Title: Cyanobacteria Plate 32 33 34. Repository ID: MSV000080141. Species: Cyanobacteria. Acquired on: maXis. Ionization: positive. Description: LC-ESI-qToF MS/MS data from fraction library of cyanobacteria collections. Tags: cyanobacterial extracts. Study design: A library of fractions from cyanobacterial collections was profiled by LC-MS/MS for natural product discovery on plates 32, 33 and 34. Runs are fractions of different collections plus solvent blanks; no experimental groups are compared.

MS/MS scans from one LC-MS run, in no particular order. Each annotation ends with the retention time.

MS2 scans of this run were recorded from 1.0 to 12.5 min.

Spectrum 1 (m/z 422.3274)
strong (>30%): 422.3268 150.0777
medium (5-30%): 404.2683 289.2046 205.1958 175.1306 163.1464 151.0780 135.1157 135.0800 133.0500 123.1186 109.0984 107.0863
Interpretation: Likely formula C26H40N5 ([M]+, ion C26H40N5+). Estimated probability 0.92. Observed at 263 s.
Possible structures for C26H40N5 [M]+ (probability): CC(=CC[n+]1cn(C)c2ncnc(N)c21)CCC1(C)C(C)CCC2(C)C(C)=CCCC21 17%; CC(=CCn1c[n+](C)c2ncnc(N)c21)CCC1(C)C2=CCCC(C)(C)C2CCC1C 13%; CC(=CCn1c[n+](C)c2c(N)ncnc21)CCC1(C)C(C)CCC2(C)C(C)=CCCC21 12%; agelasine D, C=C1CCC2C(C)(C)CCCC2(C)C1CCC(C)=CCn1c[n+](C)c2ncnc(N)c21 7%; CC(=CC[N+]1=CN(C)c2nncc(N)c21)CCC1(C)C2=CCCC(C)(C)C2CCC1C 7%; none of these 44%
Peak formulas, by exact mass: m/z 107.0863 C8H11+; m/z 133.0500 C6H5N4+; m/z 135.1157 C10H15+; m/z 150.0777 C6H8N5+; m/z 205.1958 C15H25+; m/z 422.3268 C26H40N5+ precursor

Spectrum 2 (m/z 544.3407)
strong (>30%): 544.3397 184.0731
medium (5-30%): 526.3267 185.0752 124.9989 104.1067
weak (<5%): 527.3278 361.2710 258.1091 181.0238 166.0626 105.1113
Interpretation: Lipid: LPC 20:4 (C28H50NO7P, [M+H]+). Observed at 278 s.
Peak formulas, by exact mass: m/z 104.1067 C5H14NO+; m/z 124.9989 C2H6O4P+; m/z 184.0731 C5H15NO4P+; m/z 526.3267 C28H49NO6P+ (loss of H2O); m/z 544.3397 C28H51NO7P+ precursor

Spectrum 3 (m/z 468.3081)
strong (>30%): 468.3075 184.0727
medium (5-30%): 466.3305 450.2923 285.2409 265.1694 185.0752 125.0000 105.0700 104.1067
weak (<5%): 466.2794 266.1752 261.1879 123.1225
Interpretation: lysophosphatidylcholine; LPC 14:0; C22H46NO7P; [M+H]+. Branching and the place of the chain on the backbone are not determined. Observed at 234 s.
Peak formulas, by exact mass: m/z 104.1067 C5H14NO+; m/z 105.0700 C8H9+; m/z 125.0000 C2H6O4P+; m/z 184.0727 C5H15NO4P+; m/z 285.2409 C17H33O3+; m/z 468.3075 C22H47NO7P+ precursor

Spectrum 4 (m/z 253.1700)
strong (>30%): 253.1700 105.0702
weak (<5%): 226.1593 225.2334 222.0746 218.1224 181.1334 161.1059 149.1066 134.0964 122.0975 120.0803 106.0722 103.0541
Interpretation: Likely formula C17H20N2 ([M+H]+, ion C17H21N2+). Estimated probability 0.75. Observed at 178 s.
Peak formulas, by exact mass: m/z 103.0541 C8H7+; m/z 105.0702 C8H9+; m/z 120.0803 C8H10N+; m/z 149.1066 C9H13N2+; m/z 253.1700 C17H21N2+ precursor

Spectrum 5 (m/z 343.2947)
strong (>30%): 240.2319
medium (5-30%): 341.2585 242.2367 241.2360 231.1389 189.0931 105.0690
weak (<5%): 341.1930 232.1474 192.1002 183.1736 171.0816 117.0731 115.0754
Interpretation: Ion formula C19H39N2O3+; adduct and structure open. Class: Carboxylic acids and derivatives. Estimated probability 0.93. Observed at 196 s.
Peak formulas, by exact mass: m/z 105.0690 C8H9+; m/z 115.0754 C6H11O2+; m/z 240.2319 C15H30NO+

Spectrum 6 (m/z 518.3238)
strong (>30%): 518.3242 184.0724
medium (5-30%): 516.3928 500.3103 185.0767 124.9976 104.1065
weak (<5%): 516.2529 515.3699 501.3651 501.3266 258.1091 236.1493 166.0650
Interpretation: [M+H]+ of LPC 18:3, C26H48NO7P (rule-based lipid annotation). Observed at 239 s.
Peak formulas, by exact mass: m/z 104.1065 C5H14NO+; m/z 166.0650 C12H8N+; m/z 184.0724 C5H15NO4P+; m/z 258.1091 C8H21NO6P+; m/z 500.3103 C26H47NO6P+ (loss of H2O); m/z 518.3242 C26H49NO7P+ precursor

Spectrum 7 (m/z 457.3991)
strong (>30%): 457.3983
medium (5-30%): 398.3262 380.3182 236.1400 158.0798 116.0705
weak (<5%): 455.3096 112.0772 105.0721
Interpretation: Ion formula C26H53N2O4+; adduct and structure open. Estimated probability 0.99. Observed at 290 s.
Peak formulas, by exact mass: m/z 116.0705 C5H10NO2+; m/z 236.1400 C14H20O3+•; m/z 380.3182 C23H42NO3+ (loss of C3H11NO); m/z 398.3262 C23H44NO4+ (loss of C3H9N); m/z 457.3983 C26H53N2O4+ precursor

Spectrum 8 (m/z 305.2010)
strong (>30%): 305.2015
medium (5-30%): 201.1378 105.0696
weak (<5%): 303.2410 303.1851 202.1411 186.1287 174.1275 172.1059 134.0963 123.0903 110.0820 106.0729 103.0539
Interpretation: Ion formula C21H25N2+; adduct and structure open. Estimated probability 1.00. Observed at 185 s.
Peak formulas, by exact mass: m/z 103.0539 C8H7+; m/z 105.0696 C8H9+; m/z 174.1275 C12H16N+; m/z 186.1287 C13H16N+; m/z 201.1378 C13H17N2+; m/z 305.2015 C21H25N2+ precursor

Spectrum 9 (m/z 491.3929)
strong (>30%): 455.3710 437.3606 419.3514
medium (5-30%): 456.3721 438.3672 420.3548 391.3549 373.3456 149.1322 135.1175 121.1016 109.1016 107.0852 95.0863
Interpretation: Likely formula C27H54O7 ([M+H]+, ion C27H55O7+). Estimated probability 0.96. Observed at 205 s.
Peak formulas, by exact mass: m/z 95.0863 C7H11+; m/z 107.0852 C8H11+; m/z 109.1016 C8H13+; m/z 121.1016 C9H13+; m/z 135.1175 C10H15+; m/z 149.1322 C11H17+; m/z 373.3456 C26H45O+; m/z 391.3549 C26H47O2+; m/z 419.3514 C27H47O3+ (loss of H8O4); m/z 437.3606 C27H49O4+ (loss of 3 H2O); m/z 455.3710 C27H51O5+ (loss of 2 H2O)

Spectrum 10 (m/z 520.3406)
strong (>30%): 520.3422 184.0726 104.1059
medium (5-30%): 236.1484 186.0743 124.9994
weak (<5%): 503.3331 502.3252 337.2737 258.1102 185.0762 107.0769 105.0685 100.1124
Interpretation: LPC 18:2, C26H50NO7P, [M+H]+; lysophosphatidylcholine by its class-specific fragments. Observed at 276 s.
Peak formulas, by exact mass: m/z 104.1059 C5H14NO+; m/z 124.9994 C2H6O4P+; m/z 184.0726 C5H15NO4P+; m/z 258.1102 C8H21NO6P+; m/z 520.3422 C26H51NO7P+ precursor

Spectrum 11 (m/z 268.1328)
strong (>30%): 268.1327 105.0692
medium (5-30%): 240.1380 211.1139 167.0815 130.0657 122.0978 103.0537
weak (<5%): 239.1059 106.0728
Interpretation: Likely formula C17H17NO2 ([M+H]+, ion C17H18NO2+). Estimated probability 0.93. Observed at 206 s.
Possible structures for C17H17NO2 [M+H]+ (probability): O=C(Cc1ccccc1)C(=O)NCCc1ccccc1 (in silico) 8%; 3-phenyl-N-(2-phenylethyl)oxirane-2-carboxamide, O=C(NCCc1ccccc1)C1OC1c1ccccc1 7%; none of these 85%
Peak formulas, by exact mass: m/z 103.0537 C8H7+; m/z 105.0692 C8H9+; m/z 130.0657 C9H8N+; m/z 239.1059 C16H15O2+ (loss of CH3N); m/z 240.1380 C16H18NO+ (loss of CO); m/z 268.1327 C17H18NO2+ precursor

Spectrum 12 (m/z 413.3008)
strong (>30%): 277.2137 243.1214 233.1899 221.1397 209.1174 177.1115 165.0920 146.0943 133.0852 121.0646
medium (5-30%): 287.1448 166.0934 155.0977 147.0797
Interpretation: Ion formula C22H41N2O5+; adduct and structure open. This ion alone may not settle the call. Estimated probability 0.92. Observed at 318 s.
Peak formulas, by exact mass: m/z 121.0646 C8H9O+; m/z 147.0797 C10H11O+; m/z 165.0920 C10H13O2+; m/z 209.1174 C12H17O3+; m/z 233.1899 C16H25O+; m/z 243.1214 C12H19O5+; m/z 277.2137 C13H29N2O4+

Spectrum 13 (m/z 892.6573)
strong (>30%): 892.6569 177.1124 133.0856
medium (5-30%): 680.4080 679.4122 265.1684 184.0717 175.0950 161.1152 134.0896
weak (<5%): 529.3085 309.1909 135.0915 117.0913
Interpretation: Likely formula C44H90O16 ([M+NH4]+, ion C44H94NO16+). Class: Organooxygen compounds. Estimated probability 0.92. Observed at 439 s.
Possible structures for C44H90O16 [M+NH4]+ (probability): CCCCCCCCCCCCCCOCCOCCOCCOCCOCCOCCOCCOCCOCCOCCOCCOCCOCCOCCOCCO 13%; none of these 87%
Peak formulas, by exact mass: m/z 117.0913 C6H13O2+; m/z 133.0856 C6H13O3+; m/z 184.0717 C9H12O4+•; m/z 265.1684 C15H23NO3+•; m/z 309.1909 C14H29O7+; m/z 679.4122 C30H63O16+; m/z 680.4080 C29H62NO16+; m/z 892.6569 C44H94NO16+ precursor

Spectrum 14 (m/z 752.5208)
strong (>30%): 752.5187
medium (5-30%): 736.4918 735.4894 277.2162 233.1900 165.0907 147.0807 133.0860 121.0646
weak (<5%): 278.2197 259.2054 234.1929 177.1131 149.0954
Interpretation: Likely formula C38H70O13 ([M+NH4]+, ion C38H74NO13+). Estimated probability 0.98. Observed at 320 s.
Possible structures for C38H70O13 [M+NH4]+ (probability): CC(C)(C)CC(C)(C)c1ccc(OCCOCCOCCOCCOCCOCCOCCOCCOCCOCCOCCOCCO)cc1 48%; CCCCCCCCc1ccc(OCCOCCOCCOCCOCCOCCOCCOCCOCCOCCOCCOCCO)cc1 12%; none of these 40%
Peak formulas, by exact mass: m/z 121.0646 C8H9O+; m/z 133.0860 C6H13O3+; m/z 147.0807 C10H11O+; m/z 149.0954 C10H13O+; m/z 165.0907 C10H13O2+; m/z 233.1900 C16H25O+; m/z 259.2054 C18H27O+; m/z 277.2162 C18H29O2+; m/z 735.4894 C38H71O13+ (loss of NH3); m/z 752.5187 C38H74NO13+ precursor

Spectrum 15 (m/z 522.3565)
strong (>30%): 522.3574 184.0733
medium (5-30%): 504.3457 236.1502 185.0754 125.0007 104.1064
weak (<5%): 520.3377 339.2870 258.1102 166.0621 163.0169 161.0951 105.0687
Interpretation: Lipid: LPC 18:1 (C26H52NO7P, [M+H]+). Observed at 328 s.
Peak formulas, by exact mass: m/z 104.1064 C5H14NO+; m/z 125.0007 C2H6O4P+; m/z 166.0621 C5H13NO3P+; m/z 184.0733 C5H15NO4P+; m/z 258.1102 C8H21NO6P+; m/z 504.3457 C26H51NO6P+ (loss of H2O); m/z 522.3574 C26H53NO7P+ precursor

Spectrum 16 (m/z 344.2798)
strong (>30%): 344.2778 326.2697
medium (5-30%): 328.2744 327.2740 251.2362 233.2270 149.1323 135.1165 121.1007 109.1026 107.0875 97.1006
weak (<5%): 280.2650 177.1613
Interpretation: Ion formula C19H38NO4+; adduct and structure open. Class: Carboxylic acids and derivatives. Possibly formed in the source. Estimated probability 1.00. Observed at 375 s.
Peak formulas, by exact mass: m/z 97.1006 C7H13+; m/z 121.1007 C9H13+; m/z 135.1165 C10H15+; m/z 149.1323 C11H17+; m/z 233.2270 C17H29+; m/z 251.2362 C17H31O+ (loss of C2H7NO3); m/z 280.2650 C18H34NO+ (loss of CH2O2 + H2O); m/z 326.2697 C19H36NO3+ (loss of H2O); m/z 344.2778 C19H38NO4+ precursor

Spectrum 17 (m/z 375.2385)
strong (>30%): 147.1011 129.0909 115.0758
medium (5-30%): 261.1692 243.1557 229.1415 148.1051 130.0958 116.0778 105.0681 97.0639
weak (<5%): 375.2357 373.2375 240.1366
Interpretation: Likely formula C19H34O7 ([M+H]+, ion C19H35O7+). Estimated probability 0.96. Observed at 214 s.
Peak formulas, by exact mass: m/z 97.0639 C6H9O+; m/z 115.0758 C6H11O2+; m/z 129.0909 C7H13O2+; m/z 147.1011 C7H15O3+; m/z 261.1692 C13H25O5+; m/z 375.2357 C19H35O7+ precursor

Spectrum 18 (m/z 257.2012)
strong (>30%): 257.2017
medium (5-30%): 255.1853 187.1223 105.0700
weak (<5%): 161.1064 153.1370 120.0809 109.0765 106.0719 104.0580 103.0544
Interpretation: Ion formula C17H25N2+; adduct and structure open. Estimated probability 0.99. Observed at 179 s.
Peak formulas, by exact mass: m/z 103.0544 C8H7+; m/z 105.0700 C8H9+; m/z 187.1223 C12H15N2+ (loss of C5H10); m/z 257.2017 C17H25N2+ precursor

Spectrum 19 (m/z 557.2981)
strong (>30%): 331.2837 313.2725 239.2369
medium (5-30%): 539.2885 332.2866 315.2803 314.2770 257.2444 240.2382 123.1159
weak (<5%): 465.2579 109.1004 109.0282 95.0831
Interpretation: Likely formula C25H48O11S ([M+H]+, ion C25H49O11S+). Class: Glycerolipids. Estimated probability 0.99. Observed at 297 s.
Peak formulas, by exact mass: m/z 109.0282 C6H5O2+; m/z 109.1004 C8H13+; m/z 123.1159 C9H15+; m/z 239.2369 C16H31O+; m/z 313.2725 C19H37O3+; m/z 331.2837 C19H39O4+; m/z 539.2885 C25H47O10S+ (loss of H2O)

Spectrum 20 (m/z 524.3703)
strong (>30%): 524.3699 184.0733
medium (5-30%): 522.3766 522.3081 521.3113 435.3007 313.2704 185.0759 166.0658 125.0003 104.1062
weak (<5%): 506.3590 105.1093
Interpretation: lysophosphatidylcholine; LPC 18:0; C26H54NO7P; [M+H]+. Observed at 386 s.
Peak formulas, by exact mass: m/z 104.1062 C5H14NO+; m/z 125.0003 C2H6O4P+; m/z 166.0658 C12H8N+; m/z 184.0733 C5H15NO4P+; m/z 435.3007 C26H44O3P+ (loss of H11NO4); m/z 506.3590 C26H53NO6P+ (loss of H2O); m/z 524.3699 C26H55NO7P+ precursor

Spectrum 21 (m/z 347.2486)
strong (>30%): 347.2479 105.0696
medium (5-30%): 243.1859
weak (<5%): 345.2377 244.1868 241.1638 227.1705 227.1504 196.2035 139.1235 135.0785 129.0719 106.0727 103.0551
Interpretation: Ion formula C24H31N2+; adduct and structure open. Estimated probability 0.98. Observed at 222 s.
Possible structures (probability): 4,5-dimethyl-1,3-bis(2-phenylethyl)-2-propylimidazol-1-ium, CCCc1n(CCc2ccccc2)c(C)c(C)[n+]1CCc1ccccc1 as [M]+ 12%; CC(N=CC1CCC(C=NC(C)c2ccccc2)CC1)c1ccccc1 as [M+H]+ (in silico) 3%; none of these 85%
Peak formulas, by exact mass: m/z 103.0551 C8H7+; m/z 105.0696 C8H9+; m/z 243.1859 C16H23N2+; m/z 347.2479 C24H31N2+ precursor

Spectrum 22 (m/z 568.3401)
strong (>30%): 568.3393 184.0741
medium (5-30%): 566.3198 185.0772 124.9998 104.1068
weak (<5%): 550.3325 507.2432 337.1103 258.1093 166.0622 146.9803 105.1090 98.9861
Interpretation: LPC 22:6, C30H50NO7P, [M+H]+; lysophosphatidylcholine by its class-specific fragments. Observed at 279 s.
Peak formulas, by exact mass: m/z 104.1068 C5H14NO+; m/z 124.9998 C2H6O4P+; m/z 184.0741 C5H15NO4P+; m/z 568.3393 C30H51NO7P+ precursor

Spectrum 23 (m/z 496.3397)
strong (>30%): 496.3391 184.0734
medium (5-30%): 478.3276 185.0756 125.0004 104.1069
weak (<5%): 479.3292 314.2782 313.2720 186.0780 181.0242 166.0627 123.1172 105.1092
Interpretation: Lipid: LPC 16:0 (C24H50NO7P, [M+H]+). Observed at 307 s.
Peak formulas, by exact mass: m/z 104.1069 C5H14NO+; m/z 125.0004 C2H6O4P+; m/z 184.0734 C5H15NO4P+; m/z 478.3276 C24H49NO6P+ (loss of H2O); m/z 496.3391 C24H51NO7P+ precursor

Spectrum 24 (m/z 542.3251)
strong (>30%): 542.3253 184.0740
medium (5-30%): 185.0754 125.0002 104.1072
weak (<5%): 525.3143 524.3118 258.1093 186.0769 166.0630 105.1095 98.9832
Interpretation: Lipid: LPC 20:5 (C28H48NO7P, [M+H]+). Observed at 242 s.
Peak formulas, by exact mass: m/z 104.1072 C5H14NO+; m/z 125.0002 C2H6O4P+; m/z 184.0740 C5H15NO4P+; m/z 524.3118 C28H47NO6P+ (loss of H2O); m/z 542.3253 C28H49NO7P+ precursor

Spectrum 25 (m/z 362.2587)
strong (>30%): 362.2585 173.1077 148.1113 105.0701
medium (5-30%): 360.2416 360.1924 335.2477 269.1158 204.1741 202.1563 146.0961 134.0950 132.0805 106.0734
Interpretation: Ion formula C24H32N3+; adduct and structure open. Estimated probability 0.99. Observed at 200 s.
Peak formulas, by exact mass: m/z 105.0701 C8H9+; m/z 132.0805 C9H10N+; m/z 146.0961 C10H12N+; m/z 148.1113 C10H14N+; m/z 173.1077 C11H13N2+; m/z 204.1741 C14H22N+; m/z 335.2477 C23H31N2+ (loss of HCN); m/z 362.2585 C24H32N3+ precursor

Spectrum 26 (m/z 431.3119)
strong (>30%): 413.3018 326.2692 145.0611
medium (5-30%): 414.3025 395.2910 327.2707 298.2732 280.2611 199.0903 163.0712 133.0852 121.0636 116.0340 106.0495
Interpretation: Likely formula C22H42N2O6 ([M+H]+, ion C22H43N2O6+). Class: Carboxylic acids and derivatives. Estimated probability 0.96. Observed at 317 s.
Possible structures for C22H42N2O6 [M+H]+ (probability): N-3-hydroxy-13-methyl-hexadecanoyl glycyl-serine, CC(C)CCCCCCCCCCCC(O)CC(=O)NCC(=O)NC(CO)C(=O)O 46%; CCCCCCCCCCCCCCC(O)CC(=O)NCC(=O)NC(CO)C(=O)O (in silico) 4%; none of these 50%
Peak formulas, by exact mass: m/z 106.0495 C3H8NO3+; m/z 116.0340 C4H6NO3+; m/z 121.0636 C8H9O+; m/z 145.0611 C5H9N2O3+; m/z 163.0712 C5H11N2O4+; m/z 298.2732 C18H36NO2+; m/z 326.2692 C19H36NO3+; m/z 395.2910 C22H39N2O4+ (loss of 2 H2O); m/z 413.3018 C22H41N2O5+ (loss of H2O)

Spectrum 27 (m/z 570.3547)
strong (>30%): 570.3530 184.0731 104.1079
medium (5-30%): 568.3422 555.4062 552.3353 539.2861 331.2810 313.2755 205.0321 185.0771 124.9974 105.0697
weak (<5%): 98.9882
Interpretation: LPC 22:5, C30H52NO7P, [M+H]+; lysophosphatidylcholine by its class-specific fragments. Observed at 303 s.
Peak formulas, by exact mass: m/z 104.1079 C5H14NO+; m/z 105.0697 C8H9+; m/z 184.0731 C5H15NO4P+; m/z 570.3530 C30H53NO7P+ precursor

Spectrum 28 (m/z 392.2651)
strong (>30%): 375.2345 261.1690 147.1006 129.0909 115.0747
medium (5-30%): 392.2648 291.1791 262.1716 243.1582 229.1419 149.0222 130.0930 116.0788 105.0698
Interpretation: Likely formula C19H34O7 ([M+NH4]+, ion C19H38NO7+). Estimated probability 0.90. Observed at 215 s.
Peak formulas, by exact mass: m/z 105.0698 C8H9+; m/z 115.0747 C6H11O2+; m/z 129.0909 C7H13O2+; m/z 147.1006 C7H15O3+; m/z 149.0222 C8H5O3+; m/z 229.1419 C12H21O4+; m/z 243.1582 C13H23O4+; m/z 261.1690 C13H25O5+; m/z 291.1791 C14H27O6+; m/z 392.2648 C19H38NO7+ precursor

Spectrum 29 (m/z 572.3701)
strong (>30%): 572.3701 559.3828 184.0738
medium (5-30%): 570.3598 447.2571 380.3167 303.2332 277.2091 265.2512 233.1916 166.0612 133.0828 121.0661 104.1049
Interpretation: Ion formula C30H55NO7P+; adduct and structure open. Estimated probability 0.97. Observed at 346 s.
Peak formulas, by exact mass: m/z 166.0612 C9H10O3+•; m/z 184.0738 C5H15NO4P+; m/z 265.2512 C18H33O+; m/z 303.2332 C20H31O2+; m/z 380.3167 C23H42NO3+; m/z 572.3701 C30H55NO7P+ precursor

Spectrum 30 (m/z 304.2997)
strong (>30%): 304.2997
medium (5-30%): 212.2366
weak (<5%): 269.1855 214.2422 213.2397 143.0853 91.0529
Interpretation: [M]+ of C21H38N: Benzododecinium, CCCCCCCCCCCC[N+](C)(C)Cc1ccccc1, or an isomer much like it. Class: Benzene and substituted derivatives. Estimated probability 0.95. Observed at 294 s.
Possible structures for C21H38N [M]+ (probability): Benzododecinium, CCCCCCCCCCCC[N+](C)(C)Cc1ccccc1 95%; none of these 5%
Peak formulas, by exact mass: m/z 212.2366 C14H30N+ (loss of C7H8); m/z 304.2997 C21H38N+ precursor

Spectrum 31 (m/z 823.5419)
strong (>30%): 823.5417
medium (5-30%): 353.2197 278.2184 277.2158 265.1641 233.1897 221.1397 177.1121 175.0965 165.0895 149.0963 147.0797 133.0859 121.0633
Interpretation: Likely formula C42H78O15 ([M+H]+, ion C42H79O15+). Estimated probability 0.90. Observed at 316 s.
Possible structures for C42H78O15 [M+H]+ (probability): Triton X-100.14, CC(C)(C)CC(C)(C)c1ccc(OCCOCCOCCOCCOCCOCCOCCOCCOCCOCCOCCOCCOCCOCCO)cc1 18%; CCCCCCCCc1ccc(OCCOCCOCCOCCOCCOCCOCCOCCOCCOCCOCCOCCOCCOCCO)cc1 8%; none of these 74%
Peak formulas, by exact mass: m/z 133.0859 C6H13O3+; m/z 147.0797 C10H11O+; m/z 149.0963 C10H13O+; m/z 175.0965 C8H15O4+; m/z 221.1397 C10H21O5+; m/z 233.1897 C16H25O+; m/z 265.1641 C12H25O6+; m/z 277.2158 C18H29O2+; m/z 823.5417 C42H79O15+ precursor

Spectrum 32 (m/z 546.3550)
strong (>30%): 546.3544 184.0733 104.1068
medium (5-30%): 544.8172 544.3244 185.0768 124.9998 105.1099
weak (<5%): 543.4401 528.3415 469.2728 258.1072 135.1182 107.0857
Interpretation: Lipid: LPC 20:3 (C28H52NO7P, [M+H]+). Observed at 311 s.
Peak formulas, by exact mass: m/z 104.1068 C5H14NO+; m/z 107.0857 C8H11+; m/z 124.9998 C2H6O4P+; m/z 184.0733 C5H15NO4P+; m/z 528.3415 C28H51NO6P+ (loss of H2O); m/z 546.3544 C28H53NO7P+ precursor
